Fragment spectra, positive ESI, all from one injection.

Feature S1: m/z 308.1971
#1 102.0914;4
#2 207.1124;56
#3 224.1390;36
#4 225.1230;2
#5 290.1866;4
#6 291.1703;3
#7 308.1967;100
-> Fragments: 224.1390 C11H18N3O2+, 207.1124 C11H15N2O2+. C16H26N3O3+; most likely C16H25N3O3 as [M+H]+. No structure assigned. Estimated probability 0.98. It comes off at 10.3 min.

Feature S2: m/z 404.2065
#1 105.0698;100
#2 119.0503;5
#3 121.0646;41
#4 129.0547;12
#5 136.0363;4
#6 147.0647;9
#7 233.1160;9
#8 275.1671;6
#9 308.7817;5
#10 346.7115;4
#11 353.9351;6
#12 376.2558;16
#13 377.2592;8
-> Peaks explained: 121.0646 C8H9O+, 105.0698 C8H9+. C22H30NO6+; most likely C22H26O6 as [M+NH4]+. No structure assigned. Estimated probability 0.93. It comes off at 7.7 min.
Ranked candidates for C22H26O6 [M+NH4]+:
  Cc1ccc(C2OC3COC(c4ccc(C)cc4)OC3C(C(O)CO)O2)cc1: 0.47
  Cc1ccc(C2OCC(C(O)C(O)C3COC(c4ccc(C)cc4)O3)O2)cc1: 0.09
  Cc1ccccc1C1OC2COC(c3ccccc3C)OC2C(C(O)CO)O1: 0.04
  Cc1ccc(C2OCC(C3OC(c4ccc(C)cc4)OC3C(O)CO)O2)cc1: 0.03
  not listed: 0.37

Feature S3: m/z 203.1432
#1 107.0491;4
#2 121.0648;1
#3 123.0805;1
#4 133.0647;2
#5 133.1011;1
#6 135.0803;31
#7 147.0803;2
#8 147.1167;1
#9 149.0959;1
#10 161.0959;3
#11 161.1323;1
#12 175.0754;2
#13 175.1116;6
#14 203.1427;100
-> Main product ions: 175.1116 C12H15O+, 135.0803 C9H11O+, 107.0491 C7H7O+. The ion is C14H19O+. Estimated probability 0.99. It comes off at 10.0 min.

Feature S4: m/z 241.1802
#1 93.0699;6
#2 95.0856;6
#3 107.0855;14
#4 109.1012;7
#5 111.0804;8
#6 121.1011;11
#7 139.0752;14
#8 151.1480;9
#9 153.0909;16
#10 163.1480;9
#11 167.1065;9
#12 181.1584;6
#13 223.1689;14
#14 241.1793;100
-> Fragment formulas: 223.1689 C14H23O2+, 153.0909 C9H13O2+, 107.0855 C8H11+. The ion is C14H25O3+. Estimated probability 1.00. It comes off at 9.0 min.

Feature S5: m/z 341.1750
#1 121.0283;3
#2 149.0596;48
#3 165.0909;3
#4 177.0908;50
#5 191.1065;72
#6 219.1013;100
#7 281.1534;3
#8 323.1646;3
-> Peaks explained: 219.1013 C13H15O3+, 191.1065 C12H15O2+. The ion is C21H25O4+. Class: Organooxygen compounds. Estimated probability 1.00. It comes off at 11.6 min.

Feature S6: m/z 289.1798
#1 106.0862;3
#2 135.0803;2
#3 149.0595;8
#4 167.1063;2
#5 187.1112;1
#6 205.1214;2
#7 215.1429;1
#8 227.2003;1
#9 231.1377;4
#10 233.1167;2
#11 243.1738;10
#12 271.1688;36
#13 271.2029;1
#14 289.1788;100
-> Peaks explained: 271.1688 C18H23O2+, 243.1738 C17H23O+, 149.0595 C9H9O2+. C18H25O3+; most likely C18H24O3 as [M+H]+. No structure assigned. Estimated probability 0.87. It comes off at 11.3 min.

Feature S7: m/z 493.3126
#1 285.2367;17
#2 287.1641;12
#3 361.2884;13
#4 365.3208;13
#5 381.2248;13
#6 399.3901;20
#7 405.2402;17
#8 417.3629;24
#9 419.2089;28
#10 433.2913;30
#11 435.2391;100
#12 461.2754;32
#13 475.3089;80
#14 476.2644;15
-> Not annotated. It comes off at 5.3 min.

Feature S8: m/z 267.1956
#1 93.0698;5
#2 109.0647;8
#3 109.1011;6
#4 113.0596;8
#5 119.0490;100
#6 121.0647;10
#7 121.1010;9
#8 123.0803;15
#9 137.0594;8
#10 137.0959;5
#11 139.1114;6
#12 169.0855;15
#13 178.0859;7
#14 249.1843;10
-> Fragment formulas: 169.0855 C9H13O3+, 123.0803 C8H11O+, 119.0490 C8H7O+. The ion is C16H27O3+. Estimated probability 0.99. It comes off at 6.9 min.

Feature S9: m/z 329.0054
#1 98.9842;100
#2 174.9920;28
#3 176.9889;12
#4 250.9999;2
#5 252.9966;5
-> Fragments: 176.9889 C6H6KN2S+, 98.9842 C2H4KO2+. C10H14KN2O4S2+; most likely C10H14N2O4S2 as [M+K]+. No structure assigned. Class: Benzene and substituted derivatives. Estimated probability 1.00. It comes off at 8.3 min.

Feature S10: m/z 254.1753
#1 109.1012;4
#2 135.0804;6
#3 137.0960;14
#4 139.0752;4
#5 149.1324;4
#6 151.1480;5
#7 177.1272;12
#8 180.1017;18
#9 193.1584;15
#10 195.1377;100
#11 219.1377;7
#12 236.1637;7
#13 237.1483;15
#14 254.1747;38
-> The ion is C14H24NO3+. Estimated probability 0.99. It comes off at 6.3 min.

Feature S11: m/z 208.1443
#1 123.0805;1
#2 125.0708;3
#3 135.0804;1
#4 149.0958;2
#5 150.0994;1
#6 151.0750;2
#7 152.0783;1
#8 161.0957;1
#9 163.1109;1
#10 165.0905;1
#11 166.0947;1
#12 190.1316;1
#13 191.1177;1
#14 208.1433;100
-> C11H18N3O+; most likely C11H17N3O as [M+H]+. No structure assigned. Estimated probability 0.72. It comes off at 8.2 min.

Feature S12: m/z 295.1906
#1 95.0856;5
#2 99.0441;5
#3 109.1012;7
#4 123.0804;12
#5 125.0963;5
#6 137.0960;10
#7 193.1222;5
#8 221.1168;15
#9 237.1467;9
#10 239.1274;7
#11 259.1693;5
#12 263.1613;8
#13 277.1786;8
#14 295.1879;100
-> Peaks explained: 277.1786 C17H25O3+, 237.1467 C14H21O3+, 221.1168 C13H17O3+, 137.0960 C9H13O+, 123.0804 C8H11O+, 109.1012 C8H13+. The ion is C17H27O4+. Estimated probability 0.99. It comes off at 5.7 min.

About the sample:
Organism: Homo sapiens
Instrument: LTQ Orbitrap Velos
Material: primary lung fibroblasts
Time: 36 h
Method: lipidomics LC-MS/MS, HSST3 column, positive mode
Treatment: mock infection (control)
Title: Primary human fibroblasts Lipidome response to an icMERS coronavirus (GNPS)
